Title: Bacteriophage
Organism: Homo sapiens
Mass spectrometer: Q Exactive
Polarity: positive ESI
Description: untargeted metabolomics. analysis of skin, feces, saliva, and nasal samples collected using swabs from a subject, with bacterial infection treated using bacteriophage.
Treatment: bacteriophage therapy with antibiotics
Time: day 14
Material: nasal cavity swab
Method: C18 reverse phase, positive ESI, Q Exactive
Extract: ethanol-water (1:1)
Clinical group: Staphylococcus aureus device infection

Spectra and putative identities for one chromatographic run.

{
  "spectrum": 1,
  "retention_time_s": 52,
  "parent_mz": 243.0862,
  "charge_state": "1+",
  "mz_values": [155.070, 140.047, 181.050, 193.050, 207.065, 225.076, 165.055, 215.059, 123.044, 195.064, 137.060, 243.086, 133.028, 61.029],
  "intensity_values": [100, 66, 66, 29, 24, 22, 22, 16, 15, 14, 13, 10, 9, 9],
  "assignment": ["C8H11O3+", "C7H8O3+•", "C9H9O4+", "C10H9O4+", "C11H11O4+", "C11H13O5+", "C9H9O3+", "", "C7H7O2+", "", "C8H9O2+", "precursor", "C8H5O2+", "C2H5O2+"]
}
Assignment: Ion C11H15O6+, likely [M+H]+ of C11H14O6; structure open. (p = 0.99).
Chance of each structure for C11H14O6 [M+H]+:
0.48 2,3-dihydroxy-1-(4-hydroxy-3,5-dimethoxyphenyl)propan-1-one, COc1cc(C(=O)C(O)CO)cc(OC)c1O
0.04 methyl 2-hydroxy-2-(4-hydroxy-3,5-dimethoxyphenyl)acetate, COC(=O)C(O)c1cc(OC)c(O)c(OC)c1
0.48 something else

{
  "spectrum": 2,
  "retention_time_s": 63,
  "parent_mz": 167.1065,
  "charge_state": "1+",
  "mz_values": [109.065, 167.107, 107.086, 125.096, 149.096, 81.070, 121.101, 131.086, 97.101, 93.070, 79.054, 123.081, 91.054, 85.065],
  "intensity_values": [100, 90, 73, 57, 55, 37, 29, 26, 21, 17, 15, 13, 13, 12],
  "assignment": ["C7H9O+", "precursor", "C8H11+", "C8H13O+", "C10H13O+", "C6H9+", "C9H13+", "C10H11+", "C7H13+", "C7H9+", "C6H7+", "C8H11O+", "C7H7+", "C5H9O+"]
}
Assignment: Ion formula C10H15O2+; adduct and structure open. (p = 1.00)

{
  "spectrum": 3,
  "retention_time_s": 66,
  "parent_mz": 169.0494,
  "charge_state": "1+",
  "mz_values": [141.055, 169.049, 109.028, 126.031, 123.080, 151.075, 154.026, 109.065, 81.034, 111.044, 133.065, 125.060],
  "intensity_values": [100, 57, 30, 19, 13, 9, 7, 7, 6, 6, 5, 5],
  "assignment": ["C7H9O3+", "precursor", "C6H5O2+", "C6H6O3+•", "", "", "", "", "C5H5O+", "C6H7O2+", "", "C7H9O2+"]
}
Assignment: Ion C8H9O4+, likely [M+H]+ of C8H8O4; structure open. (p = 0.82).
Chance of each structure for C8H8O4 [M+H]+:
0.30 2,6-Dimethoxyquinone, COC1=CC(=O)C=C(OC)C1=O
0.17 2,5-Dimethoxy-1,4-benzoquinone, COC1=CC(=O)C(OC)=CC1=O
0.09 4,5-dimethoxycyclohexa-3,5-diene-1,2-dione, COC1=CC(=O)C(=O)C=C1OC
0.05 3,5-dimethoxycyclohexa-3,5-diene-1,2-dione, COC1=CC(=O)C(=O)C(OC)=C1
0.39 something else

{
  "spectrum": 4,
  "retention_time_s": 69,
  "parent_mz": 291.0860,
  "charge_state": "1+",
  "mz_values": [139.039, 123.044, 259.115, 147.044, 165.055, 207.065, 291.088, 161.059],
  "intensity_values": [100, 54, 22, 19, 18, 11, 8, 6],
  "assignment": ["C7H7O3+", "C7H7O2+", "", "C9H7O2+", "C9H9O3+", "C11H11O4+", "precursor", "C10H9O2+"]
}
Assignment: [M+H]+ of epicatechin (C15H14O6); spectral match. Oc1cc(O)c2c(c1)OC(c1ccc(O)c(O)c1)C(O)C2 Alternative with the same formula: 3`,4,4`,5,7-Pentahydroxyflavan (Oc1cc(O)c2c(c1)OC(c1ccc(O)c(O)c1)CC2O).

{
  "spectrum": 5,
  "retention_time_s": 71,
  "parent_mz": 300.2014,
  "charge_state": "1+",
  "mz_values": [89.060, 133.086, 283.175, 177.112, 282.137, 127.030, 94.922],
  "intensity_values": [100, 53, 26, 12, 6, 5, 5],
  "assignment": ["C4H9O2+ (*CCOCCO)", "C6H13O3+ (*CCOCCOCCO)", "C12H27O7+", "", "", "", ""]
}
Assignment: [M+NH4]+ of C12H26O7: Hexaethylene glycol, OCCOCCOCCOCCOCCOCCO. Likely class: Organooxygen compounds. (p = 0.94).
Chance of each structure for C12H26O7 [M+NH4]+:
0.94 Hexaethylene glycol, OCCOCCOCCOCCOCCOCCO
0.06 something else

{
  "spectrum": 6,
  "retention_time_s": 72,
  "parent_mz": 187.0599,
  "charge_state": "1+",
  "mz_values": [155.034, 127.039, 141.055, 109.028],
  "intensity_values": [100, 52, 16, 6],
  "assignment": ["C7H7O4+", "C6H7O3+", "C7H9O3+", "C6H5O2+"]
}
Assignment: Ion C8H11O5+, likely [M+H]+ of C8H10O5; structure open. (p = 0.96).
Chance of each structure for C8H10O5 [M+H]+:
0.08 5,6-dimethoxybenzene-1,2,4-triol, COc1c(O)cc(O)c(O)c1OC
0.07 3,6-dimethoxybenzene-1,2,4-triol, COc1cc(O)c(OC)c(O)c1O (in silico)
0.04 2,4-dimethoxybenzene-1,3,5-triol, COc1c(O)cc(O)c(OC)c1O
0.04 4R-Talactone B, COC(=O)CC1=C(O)C(=O)OC1C
0.77 something else

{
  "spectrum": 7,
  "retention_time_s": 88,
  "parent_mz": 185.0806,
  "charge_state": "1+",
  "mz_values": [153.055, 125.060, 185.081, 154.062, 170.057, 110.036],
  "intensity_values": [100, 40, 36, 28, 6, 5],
  "assignment": ["C8H9O3+", "C7H9O2+", "precursor", "C8H10O3+•", "", ""]
}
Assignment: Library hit: 3,4,5-Trimethoxyphenol; C9H12O4; [M+H]+; COc1cc(O)cc(OC)c1OC.

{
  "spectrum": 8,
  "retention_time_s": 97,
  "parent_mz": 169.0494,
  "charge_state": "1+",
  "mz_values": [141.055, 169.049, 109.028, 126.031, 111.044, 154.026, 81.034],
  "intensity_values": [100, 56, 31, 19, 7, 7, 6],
  "assignment": ["C7H9O3+", "precursor", "C6H5O2+", "C6H6O3+•", "C6H7O2+", "", "C5H5O+"]
}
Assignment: Ion C8H9O4+, likely [M+H]+ of C8H8O4; structure open. (p = 0.85).
Chance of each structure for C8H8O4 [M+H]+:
0.30 2,6-Dimethoxyquinone, COC1=CC(=O)C=C(OC)C1=O
0.17 2,5-Dimethoxy-1,4-benzoquinone, COC1=CC(=O)C(OC)=CC1=O
0.09 4,5-dimethoxycyclohexa-3,5-diene-1,2-dione, COC1=CC(=O)C(=O)C=C1OC
0.05 3,5-dimethoxycyclohexa-3,5-diene-1,2-dione, COC1=CC(=O)C(=O)C(OC)=C1
0.39 something else

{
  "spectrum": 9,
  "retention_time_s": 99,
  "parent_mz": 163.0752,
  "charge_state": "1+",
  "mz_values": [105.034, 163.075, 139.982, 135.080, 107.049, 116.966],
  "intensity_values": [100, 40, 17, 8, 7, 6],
  "assignment": ["C7H5O+", "precursor", "", "C9H11O+", "C7H7O+", ""]
}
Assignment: Ion formula C10H11O2+; adduct and structure open. (p = 1.00).
Chance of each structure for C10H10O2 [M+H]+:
0.39 Allyl benzoate, C=CCOC(=O)c1ccccc1
0.17 Benzoylacetone, CC(=O)CC(=O)c1ccccc1
0.44 something else

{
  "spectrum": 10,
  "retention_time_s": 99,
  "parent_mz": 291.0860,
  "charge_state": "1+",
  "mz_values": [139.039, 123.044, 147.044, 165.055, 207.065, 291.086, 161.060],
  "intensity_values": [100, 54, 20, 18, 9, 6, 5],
  "assignment": ["C7H7O3+", "C7H7O2+", "C9H7O2+", "C9H9O3+", "C11H11O4+", "precursor", "C10H9O2+"]
}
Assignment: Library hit: epicatechin; C15H14O6; [M+H]+; Oc1cc(O)c2c(c1)OC(c1ccc(O)c(O)c1)C(O)C2. The spectrum does not separate it from 3`,4,4`,5,7-Pentahydroxyflavan (Oc1cc(O)c2c(c1)OC(c1ccc(O)c(O)c1)CC2O).

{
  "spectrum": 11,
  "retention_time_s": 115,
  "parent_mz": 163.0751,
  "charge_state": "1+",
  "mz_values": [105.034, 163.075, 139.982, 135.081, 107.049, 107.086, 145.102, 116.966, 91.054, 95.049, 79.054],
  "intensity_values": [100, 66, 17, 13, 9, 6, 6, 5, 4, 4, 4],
  "assignment": ["C7H5O+", "precursor", "", "C9H11O+", "C7H7O+", "C8H11+", "", "", "C7H7+", "C6H7O+", "C6H7+"]
}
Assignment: Ion formula C10H11O2+; adduct and structure open. May be an in-source fragment. (p = 1.00)

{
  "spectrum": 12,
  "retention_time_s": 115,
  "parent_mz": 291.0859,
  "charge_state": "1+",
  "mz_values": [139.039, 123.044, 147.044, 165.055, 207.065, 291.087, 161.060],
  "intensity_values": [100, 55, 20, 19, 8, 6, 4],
  "assignment": ["C7H7O3+", "C7H7O2+", "C9H7O2+", "C9H9O3+", "C11H11O4+", "precursor", "C10H9O2+"]
}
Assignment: Neutral formula C15H14O6 ([M+H]+); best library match epicatechin, SMILES Oc1cc(O)c2c(c1)OC(c1ccc(O)c(O)c1)C(O)C2. The isomer 3`,4,4`,5,7-Pentahydroxyflavan (Oc1cc(O)c2c(c1)OC(c1ccc(O)c(O)c1)CC2O) fits about as well.

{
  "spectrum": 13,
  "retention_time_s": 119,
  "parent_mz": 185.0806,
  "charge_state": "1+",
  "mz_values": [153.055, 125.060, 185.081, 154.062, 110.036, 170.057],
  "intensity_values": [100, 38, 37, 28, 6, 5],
  "assignment": ["C8H9O3+", "C7H9O2+", "precursor", "C8H10O3+•", "", ""]
}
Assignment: Level 2: 3,4,5-Trimethoxyphenol | C9H12O4 | [M+H]+ | COc1cc(O)cc(OC)c1OC

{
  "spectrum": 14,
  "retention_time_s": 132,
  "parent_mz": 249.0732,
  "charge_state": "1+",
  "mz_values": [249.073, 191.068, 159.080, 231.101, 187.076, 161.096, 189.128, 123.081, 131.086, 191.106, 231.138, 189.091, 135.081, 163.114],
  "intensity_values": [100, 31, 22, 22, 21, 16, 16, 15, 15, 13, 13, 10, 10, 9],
  "assignment": ["precursor", "C9H12NaO3+", "", "", "", "", "", "C8H11O+", "C10H11+", "", "", "", "C9H11O+", ""]
}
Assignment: Ion formula C11H14NaO5+; adduct and structure open. Another ion of the same compound would help confirm this. (p = 0.97)

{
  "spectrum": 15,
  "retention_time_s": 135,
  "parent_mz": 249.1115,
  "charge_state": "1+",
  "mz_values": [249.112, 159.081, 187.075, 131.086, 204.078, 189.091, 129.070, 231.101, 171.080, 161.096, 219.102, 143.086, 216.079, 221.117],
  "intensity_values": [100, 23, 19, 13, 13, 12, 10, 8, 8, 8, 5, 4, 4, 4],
  "assignment": ["precursor", "C11H11O+", "C12H11O2+", "C10H11+", "C12H12O3+•", "C12H13O2+", "C10H9+", "C14H15O3+", "C12H11O+", "C11H13O+", "C13H15O3+", "C11H11+", "C13H12O3+•", "C13H17O3+"]
}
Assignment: Ion formula C14H17O4+; adduct and structure open. (p = 1.00)

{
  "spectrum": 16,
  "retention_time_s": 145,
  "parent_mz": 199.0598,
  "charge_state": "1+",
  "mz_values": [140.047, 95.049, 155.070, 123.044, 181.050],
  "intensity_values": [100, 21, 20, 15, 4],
  "assignment": ["C7H8O3+•", "C6H7O+", "C8H11O3+", "C7H7O2+", "C9H9O4+"]
}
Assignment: C9H10O5, seen as [M+H]+. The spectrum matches Syringic acid, COc1cc(C(=O)O)cc(OC)c1O (MSI level 2).

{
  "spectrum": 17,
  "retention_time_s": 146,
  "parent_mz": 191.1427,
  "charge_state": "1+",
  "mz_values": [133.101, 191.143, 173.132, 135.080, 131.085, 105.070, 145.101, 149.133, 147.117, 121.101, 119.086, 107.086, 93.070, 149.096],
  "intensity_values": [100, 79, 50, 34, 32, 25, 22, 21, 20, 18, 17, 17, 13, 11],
  "assignment": ["C10H13+", "precursor", "C13H17+", "C9H11O+", "C10H11+", "C8H9+", "C11H13+", "C11H17+", "C11H15+", "C9H13+", "C9H11+", "C8H11+", "C7H9+", "C10H13O+"]
}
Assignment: Ion formula C13H19O+; adduct and structure open. (p = 1.00)

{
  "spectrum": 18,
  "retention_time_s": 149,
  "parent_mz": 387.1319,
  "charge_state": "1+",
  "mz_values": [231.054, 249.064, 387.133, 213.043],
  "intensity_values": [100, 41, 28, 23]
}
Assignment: Not annotated.

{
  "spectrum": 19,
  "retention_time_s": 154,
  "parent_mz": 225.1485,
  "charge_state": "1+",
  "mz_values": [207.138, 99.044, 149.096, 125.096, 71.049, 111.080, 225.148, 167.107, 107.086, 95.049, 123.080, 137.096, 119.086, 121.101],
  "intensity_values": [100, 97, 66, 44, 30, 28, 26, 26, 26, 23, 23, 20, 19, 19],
  "assignment": ["C13H19O2+", "C5H7O2+", "C10H13O+", "C8H13O+", "C4H7O+", "C7H11O+", "precursor", "C10H15O2+", "C8H11+", "C6H7O+", "C8H11O+", "C9H13O+", "C9H11+", "C9H13+"]
}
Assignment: Ion C13H21O3+, likely [M+H]+ of C13H20O3; structure open. (p = 0.88)

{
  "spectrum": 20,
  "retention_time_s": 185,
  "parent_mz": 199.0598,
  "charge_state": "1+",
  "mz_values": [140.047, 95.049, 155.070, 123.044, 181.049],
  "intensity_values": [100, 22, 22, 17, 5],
  "assignment": ["C7H8O3+•", "C6H7O+", "C8H11O3+", "C7H7O2+", "C9H9O4+"]
}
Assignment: [M+H]+ of Syringic acid (C9H10O5); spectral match. COc1cc(C(=O)O)cc(OC)c1O

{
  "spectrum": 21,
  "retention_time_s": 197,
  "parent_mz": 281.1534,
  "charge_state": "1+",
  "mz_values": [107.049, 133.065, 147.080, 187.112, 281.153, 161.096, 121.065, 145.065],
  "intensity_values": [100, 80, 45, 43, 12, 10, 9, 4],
  "assignment": ["C7H7O+", "C9H9O+", "C10H11O+", "C13H15O+", "precursor", "C11H13O+", "C8H9O+", "C10H9O+"]
}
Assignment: Ion formula C19H21O2+; adduct and structure open. (p = 0.98)

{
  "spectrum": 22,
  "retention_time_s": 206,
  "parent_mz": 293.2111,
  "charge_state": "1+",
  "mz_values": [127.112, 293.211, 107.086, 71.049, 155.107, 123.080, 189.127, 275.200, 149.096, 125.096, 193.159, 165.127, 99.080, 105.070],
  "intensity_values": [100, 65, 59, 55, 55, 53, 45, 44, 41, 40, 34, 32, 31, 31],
  "assignment": ["C8H15O+", "precursor", "C8H11+", "C4H7O+", "C9H15O2+", "C8H11O+", "C13H17O+", "C18H27O2+", "C10H13O+", "C8H13O+", "C13H21O+", "C11H17O+", "C6H11O+", "C8H9+"]
}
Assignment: Ion formula C18H29O3+; adduct and structure open. (p = 1.00)

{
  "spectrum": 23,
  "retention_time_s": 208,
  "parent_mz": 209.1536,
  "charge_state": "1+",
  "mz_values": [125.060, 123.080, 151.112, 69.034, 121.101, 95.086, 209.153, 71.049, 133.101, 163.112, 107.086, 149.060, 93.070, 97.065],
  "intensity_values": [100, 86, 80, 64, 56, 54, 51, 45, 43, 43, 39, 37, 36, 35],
  "assignment": ["C7H9O2+", "C8H11O+", "C10H15O+", "C4H5O+", "C9H13+", "C7H11+", "precursor", "C4H7O+", "C10H13+", "C11H15O+", "C8H11+", "", "C7H9+", "C6H9O+"]
}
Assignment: Ion C13H21O2+, likely [M+H]+ of C13H20O2; structure open. (p = 0.76).
Chance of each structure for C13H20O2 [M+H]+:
0.07 CC(=O)C=CC12OC1(C)CCCC2(C)C
0.05 hydroxy-beta-ionone, CC(=O)C=CC1=C(C)CC(O)CC1(C)C
0.88 something else

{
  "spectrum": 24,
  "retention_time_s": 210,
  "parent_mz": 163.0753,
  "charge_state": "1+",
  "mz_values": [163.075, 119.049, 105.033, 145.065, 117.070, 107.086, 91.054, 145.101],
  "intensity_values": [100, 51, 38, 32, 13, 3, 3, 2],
  "assignment": ["precursor", "C8H7O+", "C7H5O+", "C10H9O+", "C9H9+", "C8H11+", "C7H7+", ""]
}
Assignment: Ion formula C10H11O2+; adduct and structure open. (p = 1.00)

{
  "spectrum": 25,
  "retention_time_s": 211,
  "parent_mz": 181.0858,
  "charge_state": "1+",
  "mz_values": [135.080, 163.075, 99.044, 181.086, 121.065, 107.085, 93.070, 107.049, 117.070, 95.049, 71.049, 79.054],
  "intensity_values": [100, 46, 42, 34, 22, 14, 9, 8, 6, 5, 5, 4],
  "assignment": ["C9H11O+", "C10H11O2+", "C5H7O2+", "precursor", "C8H9O+", "C8H11+", "C7H9+", "C7H7O+", "C9H9+", "C6H7O+", "C4H7O+", "C6H7+"]
}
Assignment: Ion formula C10H13O3+; adduct and structure open. (p = 1.00)

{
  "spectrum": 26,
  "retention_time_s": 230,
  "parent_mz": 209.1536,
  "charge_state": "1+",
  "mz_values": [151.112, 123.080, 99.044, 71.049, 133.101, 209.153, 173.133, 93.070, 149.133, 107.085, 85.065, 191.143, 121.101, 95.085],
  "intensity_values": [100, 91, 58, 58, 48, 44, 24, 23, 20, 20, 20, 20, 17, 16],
  "assignment": ["C10H15O+", "C8H11O+", "C5H7O2+", "C4H7O+", "C10H13+", "precursor", "C13H17+", "C7H9+", "C11H17+", "C8H11+", "C5H9O+", "C13H19O+", "C9H13+", "C7H11+"]
}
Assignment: Ion formula C13H21O2+; adduct and structure open. (p = 1.00)

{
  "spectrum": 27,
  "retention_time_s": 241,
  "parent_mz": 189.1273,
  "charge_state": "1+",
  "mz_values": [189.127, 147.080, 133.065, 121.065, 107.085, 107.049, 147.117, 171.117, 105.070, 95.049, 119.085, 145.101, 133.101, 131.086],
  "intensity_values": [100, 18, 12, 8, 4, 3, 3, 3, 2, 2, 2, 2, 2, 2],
  "assignment": ["precursor", "C10H11O+", "C9H9O+", "C8H9O+", "C8H11+", "C7H7O+", "C11H15+", "C13H15+", "C8H9+", "C6H7O+", "C9H11+", "C11H13+", "C10H13+", "C10H11+"]
}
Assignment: Ion formula C13H17O+; adduct and structure open. (p = 1.00)

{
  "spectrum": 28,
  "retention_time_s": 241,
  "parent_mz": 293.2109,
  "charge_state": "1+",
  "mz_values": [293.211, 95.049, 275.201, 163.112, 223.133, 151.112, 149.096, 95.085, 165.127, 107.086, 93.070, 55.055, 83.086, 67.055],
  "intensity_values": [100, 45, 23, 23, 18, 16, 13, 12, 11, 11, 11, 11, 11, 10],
  "assignment": ["precursor", "C6H7O+", "C18H27O2+", "C11H15O+", "C13H19O3+", "C10H15O+", "C10H13O+", "C7H11+", "C11H17O+", "C8H11+", "C7H9+", "C4H7+", "C6H11+", "C5H7+"]
}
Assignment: Ion formula C18H29O3+; adduct and structure open. (p = 1.00)

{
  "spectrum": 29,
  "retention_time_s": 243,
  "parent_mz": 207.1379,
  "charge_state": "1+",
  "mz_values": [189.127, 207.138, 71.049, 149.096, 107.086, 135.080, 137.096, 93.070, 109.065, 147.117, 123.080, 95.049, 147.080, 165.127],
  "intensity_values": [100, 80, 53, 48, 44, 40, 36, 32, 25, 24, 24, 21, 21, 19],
  "assignment": ["C13H17O+", "precursor", "C4H7O+", "C10H13O+", "C8H11+", "C9H11O+", "C9H13O+", "C7H9+", "C7H9O+", "C11H15+", "C8H11O+", "C6H7O+", "C10H11O+", "C11H17O+"]
}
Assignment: Ion C13H19O2+, likely [M+H]+ of C13H18O2; structure open. (p = 0.72)

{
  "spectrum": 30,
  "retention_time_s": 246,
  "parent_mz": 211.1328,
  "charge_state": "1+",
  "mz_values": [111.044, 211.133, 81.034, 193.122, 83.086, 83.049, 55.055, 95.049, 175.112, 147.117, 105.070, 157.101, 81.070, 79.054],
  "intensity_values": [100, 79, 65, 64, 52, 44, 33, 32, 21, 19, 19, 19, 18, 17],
  "assignment": ["C6H7O2+", "precursor", "C5H5O+", "C12H17O2+", "C6H11+", "C5H7O+", "C4H7+", "C6H7O+", "C12H15O+", "C11H15+", "C8H9+", "C12H13+", "C6H9+", "C6H7+"]
}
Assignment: Ion formula C12H19O3+; adduct and structure open. (p = 1.00)

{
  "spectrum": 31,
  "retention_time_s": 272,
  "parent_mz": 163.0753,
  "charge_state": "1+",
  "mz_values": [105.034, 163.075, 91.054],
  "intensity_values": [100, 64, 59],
  "assignment": ["C7H5O+", "precursor", "C7H7+"]
}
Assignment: Ion formula C10H11O2+; adduct and structure open. (p = 1.00)

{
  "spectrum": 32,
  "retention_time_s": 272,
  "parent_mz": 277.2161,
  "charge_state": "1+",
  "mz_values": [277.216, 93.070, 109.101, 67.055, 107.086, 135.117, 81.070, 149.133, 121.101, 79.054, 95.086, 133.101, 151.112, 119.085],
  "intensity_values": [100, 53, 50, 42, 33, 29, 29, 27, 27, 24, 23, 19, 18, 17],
  "assignment": ["precursor", "C7H9+", "C8H13+", "C5H7+", "C8H11+", "C10H15+", "C6H9+", "C11H17+", "C9H13+", "C6H7+", "C7H11+", "C10H13+", "C10H15O+", "C9H11+"]
}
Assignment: Ion formula C18H29O2+; adduct and structure open. (p = 1.00)

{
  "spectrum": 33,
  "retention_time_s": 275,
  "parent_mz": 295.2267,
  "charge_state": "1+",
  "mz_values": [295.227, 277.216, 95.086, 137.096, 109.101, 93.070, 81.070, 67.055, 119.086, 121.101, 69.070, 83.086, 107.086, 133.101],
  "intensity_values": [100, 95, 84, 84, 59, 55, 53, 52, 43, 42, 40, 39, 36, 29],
  "assignment": ["precursor", "C18H29O2+", "C7H11+", "C9H13O+", "C8H13+", "C7H9+", "C6H9+", "C5H7+", "C9H11+", "C9H13+", "C5H9+", "C6H11+", "C8H11+", "C10H13+"]
}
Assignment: Ion formula C18H31O3+; adduct and structure open. (p = 1.00)
